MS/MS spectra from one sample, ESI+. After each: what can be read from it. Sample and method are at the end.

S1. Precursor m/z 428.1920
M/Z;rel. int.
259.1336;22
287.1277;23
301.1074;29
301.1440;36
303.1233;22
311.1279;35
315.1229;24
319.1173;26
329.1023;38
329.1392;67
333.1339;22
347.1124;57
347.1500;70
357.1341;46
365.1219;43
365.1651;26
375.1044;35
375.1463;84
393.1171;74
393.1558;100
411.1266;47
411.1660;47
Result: Likely formula C20H26O9 ([M+NH4]+, ion C20H30NO9+). Elutes at 4.3 min.
Assigned peaks: 411.1660 C20H27O9+ (NH3 lost); 393.1558 C20H25O8+ (H2O + NH3 lost); 357.1341 C20H21O6+ (H9NO3 lost); 347.1500 C19H23O6+ (CH7NO3 lost); 347.1124 C18H19O7+ (C2H11NO2 lost); 333.1339 C18H21O6+ (C2H9NO3 lost); 329.1392 C19H21O5+ (CH9NO4 lost); 329.1023 C18H17O6+ (C2H13NO3 lost); 319.1173 C17H19O6+; 315.1229 C18H19O5+; 311.1279 C19H19O4+; 303.1233 C17H19O5+; 301.1440 C18H21O4+; 301.1074 C17H17O5+; 287.1277 C17H19O4+; 259.1336 C16H19O3+

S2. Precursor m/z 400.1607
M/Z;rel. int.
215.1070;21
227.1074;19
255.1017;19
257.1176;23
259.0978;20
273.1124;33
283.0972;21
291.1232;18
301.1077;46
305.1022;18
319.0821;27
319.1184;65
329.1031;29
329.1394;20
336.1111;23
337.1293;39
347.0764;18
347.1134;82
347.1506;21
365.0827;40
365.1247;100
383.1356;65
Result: Likely formula C18H22O9 ([M+NH4]+, ion C18H26NO9+). Elutes at 3.2 min.
Assigned peaks: 365.1247 C18H21O8+ (H2O + NH3 lost); 347.1134 C18H19O7+ (2 H2O + NH3 lost); 337.1293 C17H21O7+ (CH5NO2 lost); 329.1031 C18H17O6+ (H9NO3 lost); 319.1184 C17H19O6+ (CH7NO3 lost); 319.0821 C16H15O7+ (C2H11NO2 lost); 305.1022 C16H17O6+ (C2H9NO3 lost); 301.1077 C17H17O5+ (CH9NO4 lost); 291.1232 C16H19O5+; 283.0972 C17H15O4+; 273.1124 C16H17O4+; 259.0978 C15H15O4+; 257.1176 C16H17O3+; 255.1017 C16H15O3+; 227.1074 C15H15O2+; 215.1070 C14H15O2+

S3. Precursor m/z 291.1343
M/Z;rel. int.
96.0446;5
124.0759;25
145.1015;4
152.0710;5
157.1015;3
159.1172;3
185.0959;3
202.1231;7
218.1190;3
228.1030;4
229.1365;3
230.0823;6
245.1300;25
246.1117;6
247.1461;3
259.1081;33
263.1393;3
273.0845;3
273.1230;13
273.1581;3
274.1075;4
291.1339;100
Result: The ion is C15H19N2O4+. Elutes at 3.9 min.
Assigned peaks: 291.1339 precursor; 274.1075 C15H16NO4+ (NH3 lost); 273.1230 C15H17N2O3+ (H2O lost); 263.1393 C14H19N2O3+ (CO lost); 259.1081 C14H15N2O3+ (CH4O lost); 230.0823 C13H12NO3+ (C2H7NO lost); 228.1030 C14H14NO2+ (CH5NO2 lost); 202.1231 C13H16NO+ (C2H3NO3 lost); 185.0959 C13H13O+; 159.1172 C12H15+; 157.1015 C12H13+; 152.0710 C8H10NO2+; 145.1015 C11H13+; 124.0759 C7H10NO+; 96.0446 C5H6NO+

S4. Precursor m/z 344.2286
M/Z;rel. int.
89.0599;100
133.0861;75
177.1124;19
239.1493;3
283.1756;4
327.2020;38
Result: Best structure, with high confidence: heptaethylene glycol, OCCOCCOCCOCCOCCOCCOCCO (C14H30O8, [M+NH4]+). Class: Organooxygen compounds. Elutes at 3.3 min.
Assigned peaks: 327.2020 C14H31O8+ (NH3 lost); 177.1124 C8H17O4+; 133.0861 C6H13O3+; 89.0599 C4H9O2+
Chance of each structure for C14H30O8 [M+NH4]+: heptaethylene glycol, OCCOCCOCCOCCOCCOCCOCCO: 0.96; none of these: 0.04

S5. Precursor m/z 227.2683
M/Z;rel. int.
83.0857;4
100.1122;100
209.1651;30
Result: Not annotated. Elutes at 3.0 min.

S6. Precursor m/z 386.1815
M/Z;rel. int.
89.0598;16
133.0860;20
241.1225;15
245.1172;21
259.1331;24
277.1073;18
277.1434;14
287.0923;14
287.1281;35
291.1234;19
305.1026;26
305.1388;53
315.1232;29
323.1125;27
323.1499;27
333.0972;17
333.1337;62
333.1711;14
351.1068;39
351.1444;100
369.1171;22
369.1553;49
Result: Likely formula C18H24O8 ([M+NH4]+, ion C18H28NO8+). Elutes at 4.4 min.
Assigned peaks: 369.1553 C18H25O8+ (NH3 lost); 351.1444 C18H23O7+ (H2O + NH3 lost); 333.1337 C18H21O6+ (2 H2O + NH3 lost); 323.1499 C17H23O6+ (CH5NO2 lost); 323.1125 C16H19O7+ (C2H9NO lost); 315.1232 C18H19O5+ (H9NO3 lost); 305.1388 C17H21O5+ (CH7NO3 lost); 305.1026 C16H17O6+ (C2H11NO2 lost); 291.1234 C16H19O5+ (C2H9NO3 lost); 287.1281 C17H19O4+ (CH9NO4 lost); 287.0923 C16H15O5+ (C2H13NO3 lost); 277.1434 C16H21O4+; 277.1073 C15H17O5+; 259.1331 C16H19O3+; 245.1172 C15H17O3+; 241.1225 C16H17O2+; 133.0860 C6H13O3+; 89.0598 C4H9O2+

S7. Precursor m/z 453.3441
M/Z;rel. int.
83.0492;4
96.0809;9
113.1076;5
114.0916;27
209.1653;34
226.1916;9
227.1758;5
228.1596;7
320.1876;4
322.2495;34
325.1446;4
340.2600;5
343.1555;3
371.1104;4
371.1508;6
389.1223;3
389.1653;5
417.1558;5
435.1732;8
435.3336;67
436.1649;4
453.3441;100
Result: The ion is C24H45N4O4+. Class: Lactams. Elutes at 4.4 min.
Assigned peaks: 453.3441 precursor; 435.3336 C24H43N4O3+ (H2O lost); 340.2600 C18H34N3O3+; 322.2495 C18H32N3O2+; 228.1596 C12H22NO3+; 227.1758 C12H23N2O2+; 226.1916 C12H24N3O+; 209.1653 C12H21N2O+; 114.0916 C6H12NO+; 113.1076 C6H13N2+; 96.0809 C6H10N+; 83.0492 C5H7O+

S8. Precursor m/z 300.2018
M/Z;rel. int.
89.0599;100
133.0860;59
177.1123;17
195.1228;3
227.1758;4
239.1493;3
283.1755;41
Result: Best structure, with high confidence: Hexaethylene glycol, OCCOCCOCCOCCOCCOCCO (C12H26O7, [M+NH4]+). Class: Organooxygen compounds. Elutes at 2.9 min.
Assigned peaks: 283.1755 C12H27O7+ (NH3 lost); 133.0860 C6H13O3+; 89.0599 C4H9O2+
Chance of each structure for C12H26O7 [M+NH4]+: Hexaethylene glycol, OCCOCCOCCOCCOCCOCCO: 0.95; none of these: 0.05

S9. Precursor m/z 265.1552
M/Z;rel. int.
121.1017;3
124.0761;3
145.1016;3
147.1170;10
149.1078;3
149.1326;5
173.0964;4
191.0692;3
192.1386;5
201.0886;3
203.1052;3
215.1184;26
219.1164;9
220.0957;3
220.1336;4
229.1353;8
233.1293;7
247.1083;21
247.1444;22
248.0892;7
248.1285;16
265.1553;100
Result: The ion is C14H21N2O3+. Elutes at 3.6 min.
Assigned peaks: 265.1553 precursor; 248.1285 C14H18NO3+ (NH3 lost); 247.1444 C14H19N2O2+ (H2O lost); 233.1293 C13H17N2O2+ (CH4O lost); 220.1336 C13H18NO2+ (CH3NO lost); 215.1184 C13H15N2O+ (CH6O2 lost); 192.1386 C12H18NO+ (C2H3NO2 lost); 173.0964 C12H13O+ (C2H8N2O2 lost); 149.1326 C11H17+; 149.1078 C9H13N2+; 147.1170 C11H15+; 145.1016 C11H13+; 124.0761 C7H10NO+; 121.1017 C9H13+

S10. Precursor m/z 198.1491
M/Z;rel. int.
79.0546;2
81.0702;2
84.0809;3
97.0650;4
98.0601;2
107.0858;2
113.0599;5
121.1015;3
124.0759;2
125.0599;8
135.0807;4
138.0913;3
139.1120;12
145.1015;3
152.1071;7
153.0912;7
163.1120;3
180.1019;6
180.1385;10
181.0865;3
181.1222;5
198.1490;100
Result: Best ion formula, uncertain: C11H20NO2+. Elutes at 3.8 min.
Assigned peaks: 198.1490 precursor; 181.1222 C11H17O2+ (NH3 lost); 180.1385 C11H18NO+ (H2O lost); 163.1120 C11H15O+ (H2O + NH3 lost); 153.0912 C9H13O2+ (C2H7N lost); 152.1071 C9H14NO+ (C2H6O lost); 145.1015 C11H13+ (2 H2O + NH3 lost); 139.1120 C9H15O+ (C2H5NO lost); 138.0913 C8H12NO+ (C3H8O lost); 135.0807 C9H11O+ (C2H9NO lost); 125.0599 C7H9O2+ (C4H11N lost); 124.0759 C7H10NO+ (C4H10O lost); 121.1015 C9H13+ (C2H7NO2 lost); 113.0599 C6H9O2+ (C5H11N lost); 107.0858 C8H11+ (C3H9NO2 lost); 98.0601 C5H8NO+; 97.0650 C6H9O+; 84.0809 C5H10N+; 81.0702 C6H9+; 79.0546 C6H7+

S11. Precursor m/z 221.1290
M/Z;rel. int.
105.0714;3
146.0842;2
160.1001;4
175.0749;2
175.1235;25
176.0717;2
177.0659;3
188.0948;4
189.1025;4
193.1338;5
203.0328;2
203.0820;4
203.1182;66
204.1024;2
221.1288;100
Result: Likely formula C12H16N2O2 ([M+H]+, ion C12H17N2O2+). Elutes at 3.1 min.
Assigned peaks: 221.1288 precursor; 203.1182 C12H15N2O+ (H2O lost); 193.1338 C11H17N2O+ (CO lost); 189.1025 C11H13N2O+ (CH4O lost); 177.0659 C9H9N2O2+ (C3H8 lost); 175.1235 C11H15N2+ (CH2O2 lost)

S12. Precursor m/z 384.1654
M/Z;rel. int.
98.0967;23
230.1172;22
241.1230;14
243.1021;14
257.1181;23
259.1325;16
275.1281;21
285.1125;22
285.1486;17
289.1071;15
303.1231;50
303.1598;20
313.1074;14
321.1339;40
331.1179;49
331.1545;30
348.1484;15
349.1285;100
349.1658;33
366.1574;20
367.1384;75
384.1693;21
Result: The ion is C18H26NO8+. Elutes at 4.3 min.
Assigned peaks: 384.1693 precursor; 367.1384 C18H23O8+ (NH3 lost); 349.1285 C18H21O7+ (H2O + NH3 lost); 331.1179 C18H19O6+ (2 H2O + NH3 lost); 321.1339 C17H21O6+ (CH5NO2 lost); 313.1074 C18H17O5+ (H9NO3 lost); 303.1231 C17H19O5+ (CH7NO3 lost); 289.1071 C16H17O5+ (C2H9NO3 lost); 285.1125 C17H17O4+ (CH9NO4 lost); 275.1281 C16H19O4+; 259.1325 C16H19O3+; 257.1181 C16H17O3+; 243.1021 C15H15O3+; 241.1230 C16H17O2+; 230.1172 C14H16NO2+

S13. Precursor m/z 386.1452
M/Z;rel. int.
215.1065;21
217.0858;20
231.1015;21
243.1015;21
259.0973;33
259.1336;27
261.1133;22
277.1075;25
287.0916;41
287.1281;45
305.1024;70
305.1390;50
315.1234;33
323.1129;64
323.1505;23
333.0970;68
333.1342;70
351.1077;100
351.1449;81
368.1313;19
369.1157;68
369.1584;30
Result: Likely formula C17H20O9 ([M+NH4]+, ion C17H24NO9+). Elutes at 3.6 min.
Assigned peaks: 351.1077 C17H19O8+ (H2O + NH3 lost); 333.0970 C17H17O7+ (2 H2O + NH3 lost); 323.1129 C16H19O7+ (CH5NO2 lost); 305.1024 C16H17O6+ (CH7NO3 lost); 287.0916 C16H15O5+ (CH9NO4 lost); 277.1075 C15H17O5+; 261.1133 C15H17O4+; 259.1336 C16H19O3+; 259.0973 C15H15O4+; 243.1015 C15H15O3+; 231.1015 C14H15O3+; 217.0858 C13H13O3+; 215.1065 C14H15O2+

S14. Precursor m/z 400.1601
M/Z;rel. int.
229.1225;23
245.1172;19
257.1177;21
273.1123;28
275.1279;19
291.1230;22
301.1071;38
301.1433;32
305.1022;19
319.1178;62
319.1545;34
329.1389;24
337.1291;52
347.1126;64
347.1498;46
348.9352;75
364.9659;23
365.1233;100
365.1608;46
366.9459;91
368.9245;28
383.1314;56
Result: Likely formula C18H22O9 ([M+NH4]+, ion C18H26NO9+). Elutes at 4.1 min.
Assigned peaks: 365.1233 C18H21O8+ (H2O + NH3 lost); 347.1126 C18H19O7+ (2 H2O + NH3 lost); 337.1291 C17H21O7+ (CH5NO2 lost); 319.1178 C17H19O6+ (CH7NO3 lost); 305.1022 C16H17O6+ (C2H9NO3 lost); 301.1071 C17H17O5+ (CH9NO4 lost); 291.1230 C16H19O5+; 275.1279 C16H19O4+; 273.1123 C16H17O4+; 257.1177 C16H17O3+; 245.1172 C15H17O3+; 229.1225 C15H17O2+

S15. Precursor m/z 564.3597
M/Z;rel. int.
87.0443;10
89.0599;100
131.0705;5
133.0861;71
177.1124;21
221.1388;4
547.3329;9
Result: Neutral formula C24H50O13 ([M+NH4]+); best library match dodecaethylene glycol, SMILES OCCOCCOCCOCCOCCOCCOCCOCCOCCOCCOCCOCCO. Compound class: Organic oxygen compounds > Organooxygen compounds. Elutes at 4.5 min.
Assigned peaks: 547.3329 C24H51O13+ (NH3 lost); 221.1388 C10H21O5+; 177.1124 C8H17O4+; 133.0861 C6H13O3+; 131.0705 C6H11O3+; 89.0599 C4H9O2+; 87.0443 C4H7O2+

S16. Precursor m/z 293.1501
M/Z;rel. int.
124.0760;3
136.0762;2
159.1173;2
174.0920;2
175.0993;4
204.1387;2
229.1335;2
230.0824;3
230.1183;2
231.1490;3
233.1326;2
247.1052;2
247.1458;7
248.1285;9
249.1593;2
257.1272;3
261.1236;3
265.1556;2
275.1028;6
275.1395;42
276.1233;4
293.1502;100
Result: Likely formula C15H20N2O4 ([M+H]+, ion C15H21N2O4+). Elutes at 3.5 min.
Assigned peaks: 293.1502 precursor; 276.1233 C15H18NO4+ (NH3 lost); 275.1395 C15H19N2O3+ (H2O lost); 265.1556 C14H21N2O3+ (CO lost); 261.1236 C14H17N2O3+ (CH4O lost); 249.1593 C14H21N2O2+ (CO2 lost); 248.1285 C14H18NO3+ (CH3NO lost); 231.1490 C14H19N2O+ (CH2O3 lost); 230.1183 C14H16NO2+ (CH5NO2 lost); 230.0824 C13H12NO3+ (C2H9NO lost); 229.1335 C14H17N2O+ (CH2O2 + H2O lost); 204.1387 C13H18NO+ (C2H3NO3 lost); 174.0920 C11H12NO+; 159.1173 C12H15+; 136.0762 C8H10NO+; 124.0760 C7H10NO+
Chance of each structure for C15H20N2O4 [M+H]+: Bripiodionen, CC(C)C1OC(=C2C(=O)C(CC(N)=O)N=C2O)C=CC1C: 0.06; Epiderstatin, CC1CC(C)C(O)=NC1=CC(=O)CC1CC(=O)N=C(O)C1: 0.05; none of these: 0.89

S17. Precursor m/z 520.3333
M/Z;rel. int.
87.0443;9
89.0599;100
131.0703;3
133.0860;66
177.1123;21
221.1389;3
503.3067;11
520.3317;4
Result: [M+NH4]+ of undecaethylene glycol (C22H46O12); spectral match. OCCOCCOCCOCCOCCOCCOCCOCCOCCOCCOCCO. Class: Organic oxygen compounds > Organooxygen compounds. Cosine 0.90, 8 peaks. Elutes at 4.3 min.
Assigned peaks: 520.3317 precursor; 503.3067 C22H47O12+ (NH3 lost); 221.1389 C10H21O5+; 177.1123 C8H17O4+; 133.0860 C6H13O3+; 131.0703 C6H11O3+; 89.0599 C4H9O2+; 87.0443 C4H7O2+

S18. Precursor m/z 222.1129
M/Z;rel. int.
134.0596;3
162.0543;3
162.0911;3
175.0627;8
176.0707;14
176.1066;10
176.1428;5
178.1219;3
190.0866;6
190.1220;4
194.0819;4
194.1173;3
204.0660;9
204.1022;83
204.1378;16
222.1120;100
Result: Likely formula C12H15NO3 ([M+H]+, ion C12H16NO3+). Elutes at 3.4 min.
Assigned peaks: 222.1120 precursor; 204.1022 C12H14NO2+ (H2O lost); 194.0819 C10H12NO3+ (C2H4 lost); 190.0866 C11H12NO2+ (CH4O lost); 176.1066 C11H14NO+ (CH2O2 lost); 176.0707 C10H10NO2+ (C2H6O lost); 175.0627 C10H9NO2+•; 162.0543 C9H8NO2+ (C3H8O lost)

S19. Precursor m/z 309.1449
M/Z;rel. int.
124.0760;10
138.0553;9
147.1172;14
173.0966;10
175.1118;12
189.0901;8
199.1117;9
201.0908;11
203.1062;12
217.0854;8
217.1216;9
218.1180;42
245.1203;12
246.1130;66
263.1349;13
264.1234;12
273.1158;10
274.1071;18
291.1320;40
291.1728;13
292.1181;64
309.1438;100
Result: The ion is C15H21N2O5+. Elutes at 3.9 min.
Assigned peaks: 309.1438 precursor; 292.1181 C15H18NO5+ (NH3 lost); 274.1071 C15H16NO4+ (H2O + NH3 lost); 264.1234 C14H18NO4+ (CH3NO lost); 246.1130 C14H16NO3+ (CH5NO2 lost); 218.1180 C13H16NO2+ (C2H5NO3 lost); 217.1216 C14H17O2+ (CH4N2O3 lost); 217.0854 C13H13O3+ (C2H8N2O2 lost); 203.1062 C13H15O2+; 201.0908 C13H13O2+; 199.1117 C14H15O+; 175.1118 C12H15O+; 173.0966 C12H13O+; 147.1172 C11H15+; 138.0553 C7H8NO2+; 124.0760 C7H10NO+

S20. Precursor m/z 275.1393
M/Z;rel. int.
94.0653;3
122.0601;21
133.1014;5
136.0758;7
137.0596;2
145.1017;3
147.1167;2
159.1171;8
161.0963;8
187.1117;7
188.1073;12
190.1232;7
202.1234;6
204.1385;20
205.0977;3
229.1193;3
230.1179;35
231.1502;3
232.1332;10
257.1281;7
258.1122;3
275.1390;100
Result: The ion is C15H19N2O3+. Elutes at 4.3 min.
Assigned peaks: 275.1390 precursor; 258.1122 C15H16NO3+ (NH3 lost); 257.1281 C15H17N2O2+ (H2O lost); 232.1332 C14H18NO2+ (HNCO lost); 231.1502 C14H19N2O+ (CO2 lost); 230.1179 C14H16NO2+ (CH3NO lost); 205.0977 C11H13N2O2+ (C4H6O lost); 204.1385 C13H18NO+ (C2HNO2 lost); 202.1234 C13H16NO+ (C2H3NO2 lost); 190.1232 C12H16NO+ (C3H3NO2 lost); 188.1073 C12H14NO+ (C3H5NO2 lost); 187.1117 C13H15O+ (C2H4N2O2 lost); 161.0963 C11H13O+; 159.1171 C12H15+; 147.1167 C11H15+; 145.1017 C11H13+; 137.0596 C8H9O2+; 136.0758 C8H10NO+; 133.1014 C10H13+; 122.0601 C7H8NO+; 94.0653 C6H8N+

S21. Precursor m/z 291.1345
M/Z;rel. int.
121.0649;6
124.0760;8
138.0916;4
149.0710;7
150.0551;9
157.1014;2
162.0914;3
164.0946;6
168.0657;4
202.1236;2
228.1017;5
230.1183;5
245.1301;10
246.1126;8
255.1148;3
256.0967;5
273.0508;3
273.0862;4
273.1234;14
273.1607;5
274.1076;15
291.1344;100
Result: The ion is C15H19N2O4+. Elutes at 3.3 min.
Assigned peaks: 291.1344 precursor; 274.1076 C15H16NO4+ (NH3 lost); 273.1234 C15H17N2O3+ (H2O lost); 256.0967 C15H14NO3+ (H2O + NH3 lost); 246.1126 C14H16NO3+ (CH3NO lost); 230.1183 C14H16NO2+ (CH3NO2 lost); 228.1017 C14H14NO2+ (CH5NO2 lost); 202.1236 C13H16NO+ (C2H3NO3 lost); 168.0657 C8H10NO3+; 164.0946 C9H12N2O+•; 162.0914 C10H12NO+; 157.1014 C12H13+; 150.0551 C8H8NO2+; 149.0710 C8H9N2O+; 138.0916 C8H12NO+; 124.0760 C7H10NO+; 121.0649 C8H9O+

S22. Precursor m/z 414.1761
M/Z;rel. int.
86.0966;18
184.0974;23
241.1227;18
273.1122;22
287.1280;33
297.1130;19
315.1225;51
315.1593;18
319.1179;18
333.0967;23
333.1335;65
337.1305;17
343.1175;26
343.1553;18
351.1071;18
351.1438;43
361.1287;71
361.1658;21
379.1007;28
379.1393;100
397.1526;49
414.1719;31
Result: The ion is C19H28NO9+. Elutes at 4.2 min.
Assigned peaks: 414.1719 precursor; 379.1393 C19H23O8+ (H2O + NH3 lost); 361.1287 C19H21O7+ (2 H2O + NH3 lost); 351.1438 C18H23O7+ (CH5NO2 lost); 351.1071 C17H19O8+ (C2H9NO lost); 343.1175 C19H19O6+ (H9NO3 lost); 333.1335 C18H21O6+ (CH7NO3 lost); 333.0967 C17H17O7+ (C2H11NO2 lost); 319.1179 C17H19O6+ (C2H9NO3 lost); 315.1225 C18H19O5+ (CH9NO4 lost); 297.1130 C18H17O4+; 287.1280 C17H19O4+; 273.1122 C16H17O4+; 241.1227 C16H17O2+; 184.0974 C9H14NO3+

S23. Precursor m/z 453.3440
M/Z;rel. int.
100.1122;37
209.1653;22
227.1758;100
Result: The ion is C24H45N4O4+. Elutes at 3.0 min.
Assigned peaks: 227.1758 C12H23N2O2+; 209.1653 C12H21N2O+; 100.1122 C6H14N+

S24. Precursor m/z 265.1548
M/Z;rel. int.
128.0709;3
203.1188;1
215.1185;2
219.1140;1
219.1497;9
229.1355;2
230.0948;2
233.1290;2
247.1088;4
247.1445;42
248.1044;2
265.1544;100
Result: The ion is C14H21N2O3+. Elutes at 3.1 min.
Assigned peaks: 265.1544 precursor; 247.1445 C14H19N2O2+ (H2O lost); 233.1290 C13H17N2O2+ (CH4O lost); 219.1497 C13H19N2O+ (CH2O2 lost); 215.1185 C13H15N2O+ (CH6O2 lost); 128.0709 C6H10NO2+

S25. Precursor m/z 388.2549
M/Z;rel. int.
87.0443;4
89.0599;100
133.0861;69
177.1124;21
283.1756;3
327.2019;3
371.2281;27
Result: Best structure, with high confidence: Octaethylene glycol, OCCOCCOCCOCCOCCOCCOCCOCCO (C16H34O9, [M+NH4]+). Class: Organooxygen compounds. Elutes at 3.6 min.
Assigned peaks: 371.2281 C16H35O9+ (NH3 lost); 177.1124 C8H17O4+; 133.0861 C6H13O3+; 89.0599 C4H9O2+
Chance of each structure for C16H34O9 [M+NH4]+: Octaethylene glycol, OCCOCCOCCOCCOCCOCCOCCOCCO: 0.91; none of these: 0.09

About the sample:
Source given for the study: environmental samples
Mass spectrometer: Q Exactive
Preparation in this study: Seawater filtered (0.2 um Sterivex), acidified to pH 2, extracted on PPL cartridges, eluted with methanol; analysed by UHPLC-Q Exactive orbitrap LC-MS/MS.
Sample: extract: PPL solid-phase extraction, methanol eluate; setting: dark incubation experiment; material: seawater dissolved organic matter extract
Study: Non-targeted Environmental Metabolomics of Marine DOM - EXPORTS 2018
